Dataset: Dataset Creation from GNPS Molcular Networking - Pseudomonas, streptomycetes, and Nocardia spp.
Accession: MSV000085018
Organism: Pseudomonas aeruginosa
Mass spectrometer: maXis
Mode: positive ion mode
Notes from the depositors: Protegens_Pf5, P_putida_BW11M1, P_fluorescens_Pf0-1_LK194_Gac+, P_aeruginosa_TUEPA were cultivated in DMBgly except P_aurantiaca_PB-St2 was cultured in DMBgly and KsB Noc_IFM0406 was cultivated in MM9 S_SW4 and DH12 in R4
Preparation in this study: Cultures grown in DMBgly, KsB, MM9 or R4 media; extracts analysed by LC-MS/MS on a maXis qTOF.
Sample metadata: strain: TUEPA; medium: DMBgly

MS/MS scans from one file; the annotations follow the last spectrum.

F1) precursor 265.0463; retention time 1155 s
86.0063 31 C3H4NS+
99.0137 26
100.0216 100 C4H6NS+
112.0219 37 C5H6NS+
137.0056 30 C7H5OS+
146.0090 21 C5H8NS2+
178.0324 18 C9H8NOS+ (C3H5NS lost)
180.0480 76 C9H10NOS+ (C3H3NS lost)
190.0322 49
265.0473 39 C12H13N2OS2+ (precursor)
F2) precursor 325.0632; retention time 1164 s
128.0531 22
146.0262 24
172.0430 31
189.0012 15
190.0327 60
307.0539 92 C17H11N2O2S+ (H2O lost)
308.0379 100 C17H10NO3S+ (NH3 lost)
308.0565 20
309.0415 23
325.0659 36 C17H13N2O3S+ (precursor)
F3) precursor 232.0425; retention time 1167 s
85.0106 49 C4H5S+
99.9872 6
120.0449 13 C7H6NO+
137.0059 42 C7H5OS+ (C5H5NO lost)
190.0323 8
204.0482 54 C11H10NOS+ (CO lost)
205.0516 6
214.0322 31 C12H8NOS+ (H2O lost)
222.0220 12
232.0432 100 C12H10NO2S+ (precursor)
F4) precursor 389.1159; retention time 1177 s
132.0445 15 C8H6NO+
137.0058 9 C7H5OS+
150.0550 7 C8H8NO2+
202.0324 6 C11H8NOS+
208.0430 100 C10H10NO2S+
209.0462 12
210.0393 4 C9H8NO5+
220.0432 5 C11H10NO2S+
222.0585 29 C11H12NO2S+
223.0616 4
F5) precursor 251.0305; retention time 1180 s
202.0198 5
217.0432 100 C11H9N2OS+ (H2S lost)
218.0468 13
219.0383 3
219.9889 30 C10H6NOS2+ (CH5N lost)
220.9919 4

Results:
F1 (265.0463): Ion C12H13N2OS2+, likely [M+H]+ of C12H12N2OS2; structure open. Likely class: Phenols. Estimated probability 0.96.
Possible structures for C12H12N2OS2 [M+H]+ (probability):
- Oc1ccccc1C1=NC(C2N=CCS2)CS1 (in silico), p=0.15
- something else, p=0.85
F2 (325.0632): Ion C17H13N2O3S+, likely [M+H]+ of C17H12N2O3S; structure open. Estimated probability 0.92.
F3 (232.0425): The ion is C12H10NO2S+.
F4 (389.1159): Ion C19H21N2O5S+, likely [M+H]+ of C19H20N2O5S; structure open. Likely class: Benzene and substituted derivatives. Estimated probability 0.97.
F5 (251.0305): Ion formula probably C11H11N2OS2+. Estimated probability 0.64.
